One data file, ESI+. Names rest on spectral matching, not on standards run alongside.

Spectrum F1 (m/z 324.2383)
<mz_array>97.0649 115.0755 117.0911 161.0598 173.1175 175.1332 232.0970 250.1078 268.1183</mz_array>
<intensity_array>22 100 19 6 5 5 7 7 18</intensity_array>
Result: Ion C15H34NO6+, likely [M+NH4]+ of C15H30O6; structure open. Confidence 0.97. It comes off at 335 s.
Peaks:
  m/z 97.0649 C6H9O+
  m/z 115.0755 C6H11O2+
  m/z 117.0911 C6H13O2+
  m/z 173.1175 C9H17O3+ (C6H17NO3 lost)
  m/z 175.1332 C9H19O3+ (C6H15NO3 lost)

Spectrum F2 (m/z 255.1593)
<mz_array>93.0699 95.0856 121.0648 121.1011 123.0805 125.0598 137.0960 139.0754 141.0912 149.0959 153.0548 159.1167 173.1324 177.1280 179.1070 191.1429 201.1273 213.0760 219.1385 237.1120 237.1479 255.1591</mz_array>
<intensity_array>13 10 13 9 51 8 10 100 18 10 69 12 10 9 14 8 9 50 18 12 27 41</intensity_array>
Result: Composition C14H23O4+; not identified further. Confidence 0.99. It comes off at 336 s.
Peaks:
  m/z 93.0699 C7H9+ (C7H14O4 lost)
  m/z 95.0856 C7H11+ (C7H12O4 lost)
  m/z 121.0648 C8H9O+ (C6H14O3 lost)
  m/z 121.1011 C9H13+ (C5H10O4 lost)
  m/z 123.0805 C8H11O+ (C6H12O3 lost)
  m/z 125.0598 C7H9O2+ (C7H14O2 lost)
  m/z 137.0960 C9H13O+ (C5H10O3 lost)
  m/z 139.0754 C8H11O2+ (C6H12O2 lost)
  m/z 141.0912 C8H13O2+ (C6H10O2 lost)
  m/z 149.0959 C10H13O+ (C4H10O3 lost)
  m/z 153.0548 C8H9O3+ (C6H14O lost)
  m/z 159.1167 C12H15+ (C2H8O4 lost)
  m/z 173.1324 C13H17+ (CH6O4 lost)
  m/z 177.1280 C12H17O+ (C2H6O3 lost)
  m/z 179.1070 C11H15O2+ (C3H8O2 lost)
  m/z 191.1429 C13H19O+ (CH2O2 + H2O lost)
  m/z 201.1273 C14H17O+ (3 H2O lost)
  m/z 219.1385 C14H19O2+ (2 H2O lost)
  m/z 237.1479 C14H21O3+ (H2O lost)
  m/z 255.1591 C14H23O4+ (precursor)

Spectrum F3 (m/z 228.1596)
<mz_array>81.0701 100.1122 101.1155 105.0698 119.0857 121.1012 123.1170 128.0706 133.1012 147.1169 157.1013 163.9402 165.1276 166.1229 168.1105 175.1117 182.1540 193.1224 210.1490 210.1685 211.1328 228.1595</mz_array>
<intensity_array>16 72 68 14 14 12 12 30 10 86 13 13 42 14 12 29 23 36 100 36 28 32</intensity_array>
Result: Composition C12H22NO3+; not identified further. Confidence 1.00. It comes off at 338 s.
Peaks:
  m/z 81.0701 C6H9+ (C6H13NO3 lost)
  m/z 100.1122 C6H14N+ (C6H8O3 lost)
  m/z 105.0698 C8H9+ (C4H13NO3 lost)
  m/z 119.0857 C9H11+ (C3H11NO3 lost)
  m/z 121.1012 C9H13+ (C3H9NO3 lost)
  m/z 123.1170 C9H15+ (C3H7NO3 lost)
  m/z 128.0706 C6H10NO2+ (C6H12O lost)
  m/z 133.1012 C10H13+ (C2H9NO3 lost)
  m/z 147.1169 C11H15+ (CH7NO3 lost)
  m/z 157.1013 C12H13+ (H9NO3 lost)
  m/z 165.1276 C11H17O+ (CH5NO2 lost)
  m/z 166.1229 C10H16NO+ (C2H6O2 lost)
  m/z 175.1117 C12H15O+ (2 H2O + NH3 lost)
  m/z 182.1540 C11H20NO+ (CH2O2 lost)
  m/z 193.1224 C12H17O2+ (H2O + NH3 lost)
  m/z 210.1490 C12H20NO2+ (H2O lost)
  m/z 211.1328 C12H19O3+ (NH3 lost)
  m/z 228.1595 C12H22NO3+ (precursor)

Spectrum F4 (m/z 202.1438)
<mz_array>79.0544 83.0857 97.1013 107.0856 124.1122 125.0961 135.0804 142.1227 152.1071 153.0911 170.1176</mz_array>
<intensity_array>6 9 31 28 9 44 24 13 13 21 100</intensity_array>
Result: Composition C10H20NO3+; not identified further. Confidence 1.00. It comes off at 340 s.
Peaks:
  m/z 79.0544 C6H7+ (C4H13NO3 lost)
  m/z 83.0857 C6H11+ (C4H9NO3 lost)
  m/z 97.1013 C7H13+ (C3H7NO3 lost)
  m/z 107.0856 C8H11+ (C2H9NO3 lost)
  m/z 124.1122 C8H14N+ (C2H6O3 lost)
  m/z 125.0961 C8H13O+ (C2H7NO2 lost)
  m/z 135.0804 C9H11O+ (CH9NO2 lost)
  m/z 142.1227 C8H16NO+ (C2H4O2 lost)
  m/z 152.1071 C9H14NO+ (CH6O2 lost)
  m/z 153.0911 C9H13O2+ (CH7NO lost)
  m/z 170.1176 C9H16NO2+ (CH4O lost)

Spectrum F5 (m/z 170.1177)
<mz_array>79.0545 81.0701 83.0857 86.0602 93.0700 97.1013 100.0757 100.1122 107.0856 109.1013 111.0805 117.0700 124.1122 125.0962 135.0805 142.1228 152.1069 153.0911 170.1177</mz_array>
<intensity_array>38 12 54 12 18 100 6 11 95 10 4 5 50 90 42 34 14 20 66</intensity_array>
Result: Composition C9H16NO2+; not identified further. Possibly formed in the source. Confidence 1.00. It comes off at 340 s.
Peaks:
  m/z 79.0545 C6H7+ (C3H9NO2 lost)
  m/z 81.0701 C6H9+ (C3H7NO2 lost)
  m/z 83.0857 C6H11+ (C3H5NO2 lost)
  m/z 86.0602 C4H8NO+ (C5H8O lost)
  m/z 93.0700 C7H9+ (C2H7NO2 lost)
  m/z 97.1013 C7H13+ (C2H3NO2 lost)
  m/z 100.0757 C5H10NO+ (C4H6O lost)
  m/z 100.1122 C6H14N+ (C3H2O2 lost)
  m/z 107.0856 C8H11+ (CH5NO2 lost)
  m/z 109.1013 C8H13+ (CH3NO2 lost)
  m/z 111.0805 C7H11O+ (C2H5NO lost)
  m/z 117.0700 C9H9+ (2 H2O + NH3 lost)
  m/z 124.1122 C8H14N+ (CH2O2 lost)
  m/z 125.0962 C8H13O+ (CH3NO lost)
  m/z 135.0805 C9H11O+ (H2O + NH3 lost)
  m/z 142.1228 C8H16NO+ (CO lost)
  m/z 152.1069 C9H14NO+ (H2O lost)
  m/z 153.0911 C9H13O2+ (NH3 lost)
  m/z 170.1177 C9H16NO2+ (precursor)

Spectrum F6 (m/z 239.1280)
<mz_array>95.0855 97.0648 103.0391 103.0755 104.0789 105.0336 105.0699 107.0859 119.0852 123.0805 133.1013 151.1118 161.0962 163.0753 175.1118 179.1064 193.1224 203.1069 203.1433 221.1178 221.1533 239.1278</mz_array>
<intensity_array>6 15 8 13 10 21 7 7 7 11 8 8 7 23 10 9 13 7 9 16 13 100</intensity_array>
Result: Ion C13H19O4+, likely [M+H]+ of C13H18O4; structure open. Confidence 0.84. It comes off at 342 s.
Peaks:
  m/z 95.0855 C7H11+ (C6H8O4 lost)
  m/z 97.0648 C6H9O+ (C7H10O3 lost)
  m/z 103.0391 C4H7O3+ (C9H12O lost)
  m/z 103.0755 C5H11O2+ (C8H8O2 lost)
  m/z 105.0336 C7H5O+ (C6H14O3 lost)
  m/z 105.0699 C8H9+ (C5H10O4 lost)
  m/z 107.0859 C8H11+ (C5H8O4 lost)
  m/z 119.0852 C9H11+ (C4H8O4 lost)
  m/z 123.0805 C8H11O+ (C5H8O3 lost)
  m/z 133.1013 C10H13+ (C3H6O4 lost)
  m/z 151.1118 C10H15O+ (C3H4O3 lost)
  m/z 161.0962 C11H13O+ (C2H6O3 lost)
  m/z 163.0753 C10H11O2+ (C3H8O2 lost)
  m/z 175.1118 C12H15O+ (CH2O2 + H2O lost)
  m/z 179.1064 C11H15O2+ (C2H4O2 lost)
  m/z 193.1224 C12H17O2+ (CH2O2 lost)
  m/z 203.1069 C13H15O2+ (2 H2O lost)
  m/z 221.1178 C13H17O3+ (H2O lost)
  m/z 239.1278 C13H19O4+ (precursor)

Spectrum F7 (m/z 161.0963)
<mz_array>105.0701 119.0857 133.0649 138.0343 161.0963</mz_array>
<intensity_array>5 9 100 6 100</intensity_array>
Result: Composition C11H13O+; not identified further. Confidence 1.00. It comes off at 343 s.
Peaks:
  m/z 105.0701 C8H9+ (C3H4O lost)
  m/z 119.0857 C9H11+ (C2H2O lost)
  m/z 133.0649 C9H9O+ (C2H4 lost)
  m/z 161.0963 C11H13O+ (precursor)

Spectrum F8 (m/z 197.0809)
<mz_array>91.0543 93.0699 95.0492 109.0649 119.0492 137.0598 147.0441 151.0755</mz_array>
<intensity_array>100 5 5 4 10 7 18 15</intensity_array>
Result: Ion C10H13O4+, likely [M+H]+ of C10H12O4; structure open. Confidence 0.81. It comes off at 344 s.
Peaks:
  m/z 91.0543 C7H7+ (C3H6O4 lost)
  m/z 93.0699 C7H9+ (C3H4O4 lost)
  m/z 95.0492 C6H7O+ (C4H6O3 lost)
  m/z 109.0649 C7H9O+ (C3H4O3 lost)
  m/z 119.0492 C8H7O+ (C2H6O3 lost)
  m/z 137.0598 C8H9O2+ (C2H4O2 lost)
  m/z 147.0441 C9H7O2+ (CH6O2 lost)
  m/z 151.0755 C9H11O2+ (CH2O2 lost)

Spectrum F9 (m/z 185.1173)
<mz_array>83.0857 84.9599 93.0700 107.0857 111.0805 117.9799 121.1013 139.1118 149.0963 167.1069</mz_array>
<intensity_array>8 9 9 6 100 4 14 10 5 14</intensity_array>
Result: Composition C10H17O3+; not identified further. Confidence 1.00. It comes off at 344 s.
Peaks:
  m/z 83.0857 C6H11+ (C4H6O3 lost)
  m/z 93.0700 C7H9+ (C3H8O3 lost)
  m/z 107.0857 C8H11+ (C2H6O3 lost)
  m/z 111.0805 C7H11O+ (C3H6O2 lost)
  m/z 121.1013 C9H13+ (CH2O2 + H2O lost)
  m/z 139.1118 C9H15O+ (CH2O2 lost)
  m/z 149.0963 C10H13O+ (2 H2O lost)
  m/z 167.1069 C10H15O2+ (H2O lost)

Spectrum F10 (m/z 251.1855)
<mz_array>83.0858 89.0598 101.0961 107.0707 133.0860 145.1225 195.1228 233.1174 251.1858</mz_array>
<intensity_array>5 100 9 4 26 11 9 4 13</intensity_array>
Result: C12H26O5, [M+H]+: Tetraethyleneglycol monobutyl ether or an isomer (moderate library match). CCCCOCCOCCOCCOCCO. It comes off at 344 s.
Peaks:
  m/z 83.0858 C6H11+ (C6H16O5 lost)
  m/z 89.0598 C4H9O2+ (C8H18O3 lost)
  m/z 101.0961 C6H13O+ (C6H14O4 lost)
  m/z 107.0707 C4H11O3+ (C8H16O2 lost)
  m/z 133.0860 C6H13O3+ (C6H14O2 lost)
  m/z 145.1225 C8H17O2+ (C4H10O3 lost)
  m/z 195.1228 C8H19O5+ (C4H8 lost)
  m/z 251.1858 C12H27O5+ (precursor)

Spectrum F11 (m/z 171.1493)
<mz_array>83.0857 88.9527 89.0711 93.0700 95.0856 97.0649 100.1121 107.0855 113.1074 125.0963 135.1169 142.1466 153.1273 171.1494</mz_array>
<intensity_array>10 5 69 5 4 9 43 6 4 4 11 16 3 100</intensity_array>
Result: Ion C9H19N2O+, likely [M+H]+ of C9H18N2O; structure open. Confidence 0.95. It comes off at 345 s.
Peaks:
  m/z 83.0857 C6H11+ (C3H8N2O lost)
  m/z 89.0711 C3H9N2O+ (C6H10 lost)
  m/z 93.0700 C7H9+ (C2H10N2O lost)
  m/z 95.0856 C7H11+ (C2H8N2O lost)
  m/z 97.0649 C6H9O+ (C3H10N2 lost)
  m/z 100.1121 C6H14N+ (C3H5NO lost)
  m/z 107.0855 C8H11+ (CH8N2O lost)
  m/z 113.1074 C6H13N2+ (C3H6O lost)
  m/z 125.0963 C8H13O+ (CH6N2 lost)
  m/z 171.1494 C9H19N2O+ (precursor)

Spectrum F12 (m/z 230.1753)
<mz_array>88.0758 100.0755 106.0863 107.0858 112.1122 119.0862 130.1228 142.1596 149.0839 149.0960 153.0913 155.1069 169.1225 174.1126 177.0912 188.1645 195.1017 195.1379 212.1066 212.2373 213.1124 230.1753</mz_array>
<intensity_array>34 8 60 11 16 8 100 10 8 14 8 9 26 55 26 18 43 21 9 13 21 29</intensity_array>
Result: Composition C12H24NO3+; not identified further. Confidence 1.00. It comes off at 345 s.
Structure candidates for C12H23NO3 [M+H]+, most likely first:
  Icaridin, CCC(C)OC(=O)N1CCCCC1CCO, p=35%
  other, p=65%
Peaks:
  m/z 88.0758 C4H10NO+ (C8H14O2 lost)
  m/z 100.0755 C5H10NO+ (C7H14O2 lost)
  m/z 106.0863 C4H12NO2+ (C8H12O lost)
  m/z 107.0858 C8H11+ (C4H13NO3 lost)
  m/z 112.1122 C7H14N+ (C5H10O3 lost)
  m/z 119.0862 C9H11+ (C3H13NO3 lost)
  m/z 130.1228 C7H16NO+ (C5H8O2 lost)
  m/z 142.1596 C9H20N+ (C3H4O3 lost)
  m/z 149.0960 C10H13O+ (C2H11NO2 lost)
  m/z 153.0913 C9H13O2+ (C3H11NO lost)
  m/z 155.1069 C9H15O2+ (C3H9NO lost)
  m/z 169.1225 C10H17O2+ (C2H7NO lost)
  m/z 174.1126 C8H16NO3+ (C4H8 lost)
  m/z 188.1645 C10H22NO2+ (C2H2O lost)
  m/z 195.1379 C12H19O2+ (H2O + NH3 lost)
  m/z 230.1753 C12H24NO3+ (precursor)

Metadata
MS platform: Q Exactive
Study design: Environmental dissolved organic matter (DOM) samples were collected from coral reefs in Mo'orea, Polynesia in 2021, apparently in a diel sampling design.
Run type: blank
Dataset: Moorea2021 Diel PearlJam Recharge
Keywords: Coral reefs, DOM
Accession: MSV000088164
